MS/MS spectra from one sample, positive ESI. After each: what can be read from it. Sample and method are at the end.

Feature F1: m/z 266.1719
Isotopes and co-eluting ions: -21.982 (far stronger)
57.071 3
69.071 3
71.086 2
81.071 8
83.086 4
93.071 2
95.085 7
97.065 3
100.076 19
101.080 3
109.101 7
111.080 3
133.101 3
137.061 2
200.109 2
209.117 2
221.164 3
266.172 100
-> Ion formula C13H25NNaO3+; adduct and structure open. This ion alone may not settle the call. tR 12.8 min. Collision energy 30.

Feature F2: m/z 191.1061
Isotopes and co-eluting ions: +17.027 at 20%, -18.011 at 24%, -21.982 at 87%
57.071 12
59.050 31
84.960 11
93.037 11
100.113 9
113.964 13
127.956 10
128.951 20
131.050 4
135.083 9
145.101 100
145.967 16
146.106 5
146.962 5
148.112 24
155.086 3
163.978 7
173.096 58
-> Assigned ions: 173.096 C12H13O+, 145.101 C11H13+. Ion formula C12H15O2+; adduct and structure open. tR 12.0 min. Collision energy 30.
Candidates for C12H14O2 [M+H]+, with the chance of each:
- 26% Butylphthalide, CCCCC1OC(=O)c2ccccc21
- 3% 4-methyl-3-(2-phenylethyl)oxetan-2-one, CC1OC(=O)C1CCc1ccccc1
- 71% something else

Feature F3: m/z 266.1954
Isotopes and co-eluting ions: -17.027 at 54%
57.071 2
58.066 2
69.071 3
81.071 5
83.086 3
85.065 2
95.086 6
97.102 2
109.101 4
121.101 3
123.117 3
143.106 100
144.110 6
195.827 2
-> Main product ions: 143.106 C8H15O2+, 95.086 C7H11+. C12H28NO5+; most likely C12H24O5 as [M+NH4]+. No structure assigned. Class: Fatty Acyls. tR 11.8 min. Collision energy 30.
Candidates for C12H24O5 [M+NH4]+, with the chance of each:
- 45% 2-[2-(2-hydroxyethoxy)ethoxy]ethyl hexanoate, CCCCCC(=O)OCCOCCOCCO
- 55% something else

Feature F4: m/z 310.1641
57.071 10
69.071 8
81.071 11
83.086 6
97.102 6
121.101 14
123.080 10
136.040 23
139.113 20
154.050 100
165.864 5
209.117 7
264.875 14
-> Assigned ions: 154.050 C7H8NO3+, 139.113 C9H15O+, 136.040 C7H6NO2+. Ion formula C16H24NO5+; adduct and structure open. Class: Benzene and substituted derivatives. tR 13.2 min. Collision energy 30.

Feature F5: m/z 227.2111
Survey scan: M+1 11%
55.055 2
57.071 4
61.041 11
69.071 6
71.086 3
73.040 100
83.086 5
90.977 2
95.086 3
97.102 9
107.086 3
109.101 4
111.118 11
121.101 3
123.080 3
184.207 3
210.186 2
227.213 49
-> Ion formula C13H27N2O+; adduct and structure open. tR 11.8 min. Collision energy 30.

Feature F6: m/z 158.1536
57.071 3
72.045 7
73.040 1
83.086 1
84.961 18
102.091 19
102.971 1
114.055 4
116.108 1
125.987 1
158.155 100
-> C9H20NO+; most likely C9H19NO as [M+H]+. No structure assigned. tR 12.9 min. Collision energy 30.
Candidates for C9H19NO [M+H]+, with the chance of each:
- 6% N,N-dimethylheptanamide, CCCCCCC(=O)N(C)C
- 5% N,N-dibutylformamide, CCCCN(C=O)CCCC
- 89% something else

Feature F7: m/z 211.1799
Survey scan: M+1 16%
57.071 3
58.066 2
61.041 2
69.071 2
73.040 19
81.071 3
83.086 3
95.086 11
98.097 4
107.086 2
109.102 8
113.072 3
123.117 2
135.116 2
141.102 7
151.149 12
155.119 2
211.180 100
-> Peaks explained: 151.149 C11H19+, 95.086 C7H11+, 73.040 C2H5N2O+. C12H23N2O+; most likely C12H22N2O as [M+H]+. No structure assigned. tR 12.8 min. Collision energy 30.

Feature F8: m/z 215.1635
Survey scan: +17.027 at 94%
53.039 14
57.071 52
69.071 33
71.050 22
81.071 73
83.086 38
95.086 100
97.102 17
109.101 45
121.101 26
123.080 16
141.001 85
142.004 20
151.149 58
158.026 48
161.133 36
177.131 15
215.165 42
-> C12H23O3+; most likely C12H22O3 as [M+H]+. No structure assigned. tR 13.0 min. Collision energy 30.

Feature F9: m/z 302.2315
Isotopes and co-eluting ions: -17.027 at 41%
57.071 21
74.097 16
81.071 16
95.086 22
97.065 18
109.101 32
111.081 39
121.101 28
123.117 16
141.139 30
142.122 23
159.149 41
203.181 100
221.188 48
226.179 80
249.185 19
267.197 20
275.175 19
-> Main product ions: 203.181 C15H23+, 121.101 C9H13+, 111.081 C7H11O+, 109.101 C8H13+, 95.086 C7H11+, 57.071 C4H9+. Ion formula C16H32NO4+; adduct and structure open. tR 13.1 min. Collision energy 30.

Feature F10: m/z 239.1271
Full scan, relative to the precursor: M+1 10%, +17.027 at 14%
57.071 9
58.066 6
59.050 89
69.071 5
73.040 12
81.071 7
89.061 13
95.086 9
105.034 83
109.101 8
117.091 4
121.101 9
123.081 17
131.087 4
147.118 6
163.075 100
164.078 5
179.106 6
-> Peaks explained: 163.075 C10H11O2+, 59.050 C3H7O+. C13H19O4+; most likely C13H18O4 as [M+H]+. No structure assigned. tR 12.1 min. Collision energy 30.
Candidates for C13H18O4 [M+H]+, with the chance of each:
- 14% 2-[2-(2-methoxyethoxy)ethoxy]-1-phenylethanone, COCCOCCOCC(=O)c1ccccc1
- 9% 1-(2-hydroxypropoxy)propan-2-yl benzoate, CC(O)COCC(C)OC(=O)c1ccccc1
- 77% something else

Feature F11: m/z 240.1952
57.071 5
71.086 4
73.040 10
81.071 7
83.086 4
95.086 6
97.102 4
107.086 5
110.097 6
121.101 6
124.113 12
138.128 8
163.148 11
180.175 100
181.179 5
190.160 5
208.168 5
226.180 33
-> Ion formula C14H26NO2+; adduct and structure open. tR 12.9 min. Collision energy 30.

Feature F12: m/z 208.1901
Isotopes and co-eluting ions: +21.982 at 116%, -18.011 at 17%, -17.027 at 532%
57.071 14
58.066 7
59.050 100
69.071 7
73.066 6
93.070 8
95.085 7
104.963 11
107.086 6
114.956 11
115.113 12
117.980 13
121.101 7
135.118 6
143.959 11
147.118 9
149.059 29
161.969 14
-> Assigned ions: 59.050 C3H7O+, 57.071 C4H9+. C10H26NO3+; most likely C10H22O3 as [M+NH4]+. No structure assigned. Class: Organooxygen compounds. tR 12.2 min. Collision energy 30.
Candidates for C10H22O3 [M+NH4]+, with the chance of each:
- 16% 1-(1-butoxypropan-2-yloxy)propan-2-ol, CCCCOCC(C)OCC(C)O
- 84% something else

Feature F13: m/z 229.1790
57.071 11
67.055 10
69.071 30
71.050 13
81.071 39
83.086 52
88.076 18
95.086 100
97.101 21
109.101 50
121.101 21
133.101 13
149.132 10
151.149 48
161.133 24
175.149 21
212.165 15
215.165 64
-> C13H25O3+; most likely C13H24O3 as [M+H]+. No structure assigned. Class: Fatty Acyls. tR 13.0 min. Collision energy 30.

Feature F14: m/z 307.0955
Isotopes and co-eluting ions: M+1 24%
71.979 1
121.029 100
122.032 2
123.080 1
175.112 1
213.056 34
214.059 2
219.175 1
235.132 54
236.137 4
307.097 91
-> C19H15O4+; most likely C19H14O4 as [M+H]+. No structure assigned. Class: Benzene and substituted derivatives. tR 12.5 min. Collision energy 30.
Candidates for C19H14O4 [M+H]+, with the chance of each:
- 11% O=C(c1ccc(O)cc1)c1ccc(O)cc1-c1ccc(O)cc1
- 4% [4-(4-hydroxyphenoxy)phenyl]-(4-hydroxyphenyl)methanone, O=C(c1ccc(O)cc1)c1ccc(Oc2ccc(O)cc2)cc1
- 3% O=C(c1ccc(O)cc1)c1ccc(O)c(-c2ccc(O)cc2)c1
- 82% something else

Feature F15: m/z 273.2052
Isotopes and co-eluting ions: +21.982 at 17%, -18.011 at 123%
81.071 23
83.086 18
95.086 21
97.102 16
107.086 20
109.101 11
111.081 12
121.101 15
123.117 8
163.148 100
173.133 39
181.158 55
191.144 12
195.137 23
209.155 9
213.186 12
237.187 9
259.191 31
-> Fragments: 259.191 C14H27O4+, 173.133 C13H17+, 163.148 C12H19+, 81.071 C6H9+. C15H29O4+; most likely C15H28O4 as [M+H]+. No structure assigned. Class: Fatty Acyls. tR 12.8 min. Collision energy 30.
Candidates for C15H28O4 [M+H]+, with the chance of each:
- 15% Dimethyl brassylate, COC(=O)CCCCCCCCCCCC(=O)OC
- 85% something else

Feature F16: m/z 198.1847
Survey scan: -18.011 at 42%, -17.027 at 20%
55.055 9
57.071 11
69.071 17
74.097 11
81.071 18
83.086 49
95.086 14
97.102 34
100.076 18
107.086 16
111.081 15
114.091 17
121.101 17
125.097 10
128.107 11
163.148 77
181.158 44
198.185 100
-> Ion formula C12H24NO+; adduct and structure open. tR 12.9 min. Collision energy 30.

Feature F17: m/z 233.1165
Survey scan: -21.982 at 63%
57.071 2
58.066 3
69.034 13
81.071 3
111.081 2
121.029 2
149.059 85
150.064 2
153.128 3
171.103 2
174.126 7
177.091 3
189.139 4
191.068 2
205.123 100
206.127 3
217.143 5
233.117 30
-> Peaks explained: 205.123 C13H17O2+, 149.059 C9H9O2+, 69.034 C4H5O+. Ion formula C14H17O3+; adduct and structure open. Class: Organooxygen compounds. tR 12.3 min. Collision energy 30.

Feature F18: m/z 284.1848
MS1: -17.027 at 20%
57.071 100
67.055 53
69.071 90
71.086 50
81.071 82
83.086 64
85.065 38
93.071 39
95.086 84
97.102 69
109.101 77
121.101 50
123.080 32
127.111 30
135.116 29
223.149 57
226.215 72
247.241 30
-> C15H26NO4+; most likely C15H22O4 as [M+NH4]+. No structure assigned. tR 12.1 min. Collision energy 30.

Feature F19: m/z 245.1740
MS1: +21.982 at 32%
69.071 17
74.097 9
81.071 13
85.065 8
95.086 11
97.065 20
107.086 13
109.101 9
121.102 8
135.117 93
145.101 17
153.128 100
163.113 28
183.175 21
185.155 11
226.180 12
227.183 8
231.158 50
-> C13H25O4+; most likely C13H24O4 as [M+H]+. No structure assigned. Class: Fatty Acyls. tR 12.3 min. Collision energy 30.
Candidates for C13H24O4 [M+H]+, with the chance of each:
- 14% Dimethyl undecanedioate, COC(=O)CCCCCCCCCC(=O)OC
- 4% 12-methoxy-12-oxododecanoic acid, COC(=O)CCCCCCCCCCC(=O)O
- 82% something else

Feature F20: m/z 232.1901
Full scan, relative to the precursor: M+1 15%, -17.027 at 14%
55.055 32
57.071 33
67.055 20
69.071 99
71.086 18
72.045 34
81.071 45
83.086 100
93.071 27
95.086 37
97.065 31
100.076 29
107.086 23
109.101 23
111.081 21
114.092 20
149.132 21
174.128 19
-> Fragment formulas: 83.086 C6H11+, 81.071 C6H9+, 69.071 C5H9+. Ion formula C12H26NO3+; adduct and structure open. tR 12.5 min. Collision energy 30.

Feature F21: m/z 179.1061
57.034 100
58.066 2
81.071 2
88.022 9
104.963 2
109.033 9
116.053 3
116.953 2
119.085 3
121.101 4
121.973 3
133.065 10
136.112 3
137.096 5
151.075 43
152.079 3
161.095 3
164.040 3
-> Main product ions: 151.075 C9H11O2+, 133.065 C9H9O+, 57.034 C3H5O+. C11H15O2+; most likely C11H14O2 as [M+H]+. No structure assigned. tR 12.8 min. Collision energy 30.
Candidates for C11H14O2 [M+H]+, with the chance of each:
- 19% 1-(4-ethoxyphenyl)propan-1-one, CCOc1ccc(C(=O)CC)cc1
- 5% 5-phenylvaleric acid, O=C(O)CCCCc1ccccc1
- 76% something else

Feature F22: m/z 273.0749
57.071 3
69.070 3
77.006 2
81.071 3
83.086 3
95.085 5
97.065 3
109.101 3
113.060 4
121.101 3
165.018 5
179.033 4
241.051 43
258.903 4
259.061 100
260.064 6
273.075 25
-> C15H13O5+; most likely C15H12O5 as [M+H]+. No structure assigned. Class: Benzene and substituted derivatives. tR 12.4 min. Collision energy 30.
Candidates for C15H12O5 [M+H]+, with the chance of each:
- 18% methyl 2-hydroxy-5-(2-hydroxybenzoyl)benzoate, COC(=O)c1cc(C(=O)c2ccccc2O)ccc1O
- 82% something else

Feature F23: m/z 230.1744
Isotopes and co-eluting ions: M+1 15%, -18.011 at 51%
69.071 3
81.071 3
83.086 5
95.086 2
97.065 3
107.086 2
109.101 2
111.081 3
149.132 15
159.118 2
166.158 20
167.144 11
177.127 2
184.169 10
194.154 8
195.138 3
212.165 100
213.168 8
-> C12H24NO3+; most likely C12H23NO3 as [M+H]+. No structure assigned. Class: Fatty Acyls. tR 11.8 min. Collision energy 30.
Candidates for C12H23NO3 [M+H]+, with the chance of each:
- 21% 12-amino-12-oxododecanoic acid, NC(=O)CCCCCCCCCCC(=O)O (in silico)
- 79% something else

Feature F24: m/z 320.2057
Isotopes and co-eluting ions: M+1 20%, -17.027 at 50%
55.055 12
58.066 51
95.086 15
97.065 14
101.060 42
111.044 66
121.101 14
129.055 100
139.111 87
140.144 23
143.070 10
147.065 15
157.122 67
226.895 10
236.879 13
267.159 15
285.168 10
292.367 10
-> Ion formula C15H30NO6+; adduct and structure open. tR 13.0 min. Collision energy 30.

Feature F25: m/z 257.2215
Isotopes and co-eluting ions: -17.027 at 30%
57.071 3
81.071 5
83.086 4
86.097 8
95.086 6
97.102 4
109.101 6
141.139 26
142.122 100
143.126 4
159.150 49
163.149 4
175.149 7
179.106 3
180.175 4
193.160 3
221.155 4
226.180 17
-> C14H29N2O2+; most likely C14H28N2O2 as [M+H]+. No structure assigned. Class: Fatty Acyls. tR 13.1 min. Collision energy 30.
Candidates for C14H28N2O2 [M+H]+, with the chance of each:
- 36% N-[2-(hexanoylamino)ethyl]hexanamide, CCCCCC(=O)NCCNC(=O)CCCCC
- 6% 2-ethyl-N-[2-(2-ethylbutanoylamino)ethyl]butanamide, CCC(CC)C(=O)NCCNC(=O)C(CC)CC
- 58% something else

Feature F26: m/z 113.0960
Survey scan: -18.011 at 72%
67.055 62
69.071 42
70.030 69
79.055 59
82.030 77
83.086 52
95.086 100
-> C7H13O+; most likely C7H12O as [M+H]+. No structure assigned. tR 12.9 min. Collision energy 30.
Candidates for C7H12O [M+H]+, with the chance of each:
- 36% 2-methylcyclohexanone, CC1CCCCC1=O
- 9% Cyclohexanecarboxaldehyde, O=CC1CCCCC1
- 55% something else

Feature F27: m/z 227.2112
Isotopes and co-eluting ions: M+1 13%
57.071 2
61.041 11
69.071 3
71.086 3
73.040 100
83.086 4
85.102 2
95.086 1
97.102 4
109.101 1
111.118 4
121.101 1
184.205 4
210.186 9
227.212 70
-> Assigned ions: 210.186 C13H24NO+, 73.040 C2H5N2O+. C13H27N2O+; most likely C13H26N2O as [M+H]+. No structure assigned. tR 12.3 min. Collision energy 30.

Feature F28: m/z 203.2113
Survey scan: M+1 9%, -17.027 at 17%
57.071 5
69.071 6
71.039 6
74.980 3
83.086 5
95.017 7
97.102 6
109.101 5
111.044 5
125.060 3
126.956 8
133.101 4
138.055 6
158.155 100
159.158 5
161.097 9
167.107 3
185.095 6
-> Ion formula C11H27N2O+; adduct and structure open. tR 12.7 min. Collision energy 30.

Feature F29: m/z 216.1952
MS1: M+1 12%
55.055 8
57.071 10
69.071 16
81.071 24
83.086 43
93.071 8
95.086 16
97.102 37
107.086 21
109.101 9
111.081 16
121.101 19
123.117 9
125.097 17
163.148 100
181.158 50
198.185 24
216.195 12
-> Ion formula C12H26NO2+; adduct and structure open. tR 12.2 min. Collision energy 30.

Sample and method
Species: Homo sapiens
Mass spectrometer: Agilent 6545 QTOF
Strain: MDA-MB-231
Material: breast cancer cells
Extract: 80% methanol
Genotype: control (empty vector)
This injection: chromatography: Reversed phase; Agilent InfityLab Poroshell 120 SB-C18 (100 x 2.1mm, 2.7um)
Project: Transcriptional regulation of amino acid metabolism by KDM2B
